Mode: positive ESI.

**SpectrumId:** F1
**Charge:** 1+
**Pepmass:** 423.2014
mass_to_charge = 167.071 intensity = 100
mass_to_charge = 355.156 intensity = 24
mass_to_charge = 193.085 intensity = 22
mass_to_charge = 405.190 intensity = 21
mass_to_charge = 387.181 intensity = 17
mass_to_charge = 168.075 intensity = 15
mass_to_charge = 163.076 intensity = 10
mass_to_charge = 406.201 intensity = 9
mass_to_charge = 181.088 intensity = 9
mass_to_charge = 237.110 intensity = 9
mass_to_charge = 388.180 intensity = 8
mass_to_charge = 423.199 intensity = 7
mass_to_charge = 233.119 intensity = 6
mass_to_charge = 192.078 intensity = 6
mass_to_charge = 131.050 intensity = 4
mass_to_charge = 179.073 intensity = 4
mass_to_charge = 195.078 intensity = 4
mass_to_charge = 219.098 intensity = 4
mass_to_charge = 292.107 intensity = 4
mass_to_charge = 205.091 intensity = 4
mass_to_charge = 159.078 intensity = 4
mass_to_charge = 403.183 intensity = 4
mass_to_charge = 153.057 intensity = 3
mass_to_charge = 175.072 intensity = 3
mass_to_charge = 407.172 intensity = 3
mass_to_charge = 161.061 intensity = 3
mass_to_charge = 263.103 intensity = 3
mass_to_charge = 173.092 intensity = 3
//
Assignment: The ion is C22H31O8+. Possibly formed in the source. Estimated probability 1.00. Observed at 3.0 min.
Assigned peaks: 131.050 = C9H7O+ | 163.076 = C10H11O2+ | 167.071 = C9H11O3+ | 193.085 = C11H13O3+ | 237.110 = C13H17O4+ | 355.156 = C21H23O5+ (loss of CH8O3) | 387.181 = C22H27O6+ (loss of 2 H2O) | 405.190 = C22H29O7+ (loss of H2O) | 423.199 = C22H31O8+ (precursor)

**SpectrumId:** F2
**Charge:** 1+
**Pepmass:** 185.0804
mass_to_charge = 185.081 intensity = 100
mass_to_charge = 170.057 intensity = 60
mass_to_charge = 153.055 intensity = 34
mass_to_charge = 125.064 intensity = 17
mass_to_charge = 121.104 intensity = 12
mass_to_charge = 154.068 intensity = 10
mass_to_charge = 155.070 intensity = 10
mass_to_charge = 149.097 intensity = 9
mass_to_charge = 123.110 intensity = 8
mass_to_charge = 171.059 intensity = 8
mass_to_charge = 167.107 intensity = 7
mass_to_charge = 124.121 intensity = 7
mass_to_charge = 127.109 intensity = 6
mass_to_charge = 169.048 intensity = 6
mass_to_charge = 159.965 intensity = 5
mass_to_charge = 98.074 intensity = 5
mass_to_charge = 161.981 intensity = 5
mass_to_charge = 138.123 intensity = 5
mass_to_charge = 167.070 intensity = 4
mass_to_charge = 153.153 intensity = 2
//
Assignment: Likely formula C9H12O4 ([M+H]+, ion C9H13O4+). Estimated probability 0.98. Observed at 2.7 min.
Assigned peaks: 153.055 = C8H9O3+ (loss of CH4O) | 155.070 = C8H11O3+ (loss of CH2O) | 167.070 = C9H11O3+ (loss of H2O) | 169.048 = C8H9O4+ (loss of CH4) | 185.081 = C9H13O4+ (precursor)
Candidates for C9H12O4 [M+H]+, with the chance of each: ubiquinol-0, COc1c(O)cc(C)c(O)c1OC 0.17 | 2-methoxy-4,6-dimethylbenzene-1,3,5-triol, COc1c(O)c(C)c(O)c(C)c1O 0.05 | 2,4-dimethoxy-6-methylbenzene-1,3-diol, COc1cc(C)c(O)c(OC)c1O 0.04 | not listed 0.74

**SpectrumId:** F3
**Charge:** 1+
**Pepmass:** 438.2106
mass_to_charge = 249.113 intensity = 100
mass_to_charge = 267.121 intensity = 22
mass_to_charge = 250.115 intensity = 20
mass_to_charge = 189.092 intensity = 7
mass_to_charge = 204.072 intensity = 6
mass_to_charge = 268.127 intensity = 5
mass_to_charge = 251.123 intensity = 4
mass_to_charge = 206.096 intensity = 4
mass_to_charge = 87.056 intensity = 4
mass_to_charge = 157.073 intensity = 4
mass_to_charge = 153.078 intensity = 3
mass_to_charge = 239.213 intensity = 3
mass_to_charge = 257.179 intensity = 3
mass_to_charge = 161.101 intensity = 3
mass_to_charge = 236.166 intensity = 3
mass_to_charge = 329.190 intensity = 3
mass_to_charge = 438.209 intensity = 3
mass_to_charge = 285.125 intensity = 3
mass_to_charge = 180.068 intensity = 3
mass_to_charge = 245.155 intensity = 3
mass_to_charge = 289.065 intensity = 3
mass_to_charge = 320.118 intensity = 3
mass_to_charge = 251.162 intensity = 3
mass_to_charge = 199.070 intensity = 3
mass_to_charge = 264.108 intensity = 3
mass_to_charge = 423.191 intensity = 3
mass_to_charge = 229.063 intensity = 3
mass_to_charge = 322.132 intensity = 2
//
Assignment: Likely formula C22H28O8 ([M+NH4]+, ion C22H32NO8+). Estimated probability 0.90. Observed at 2.9 min.
Assigned peaks: 206.096 = C15H12N+ | 249.113 = C14H17O4+ | 267.121 = C14H19O5+ | 438.209 = C22H32NO8+ (precursor)
Candidates for C22H28O8 [M+NH4]+, with the chance of each: Lyoniresinol, COc1cc(C2c3c(cc(OC)c(O)c3OC)CC(CO)C2CO)cc(OC)c1O 0.30 | COc1cc(C2c3c(cc(OC)c(OC)c3O)CC(CO)C2CO)cc(OC)c1O 0.14 | COc1cc(C2c3c(cc(OC)c(O)c3OC)CC(CO)C2CO)cc(CO)c1O 0.04 | not listed 0.52

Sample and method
Organism or sample type: Homo sapiens
Acquired on: maXis
Preparation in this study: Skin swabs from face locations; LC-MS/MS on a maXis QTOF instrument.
Time: day 1, 4 hours after first use
Treatment: Colgate facial cleanser
Material: facial skin swab
Data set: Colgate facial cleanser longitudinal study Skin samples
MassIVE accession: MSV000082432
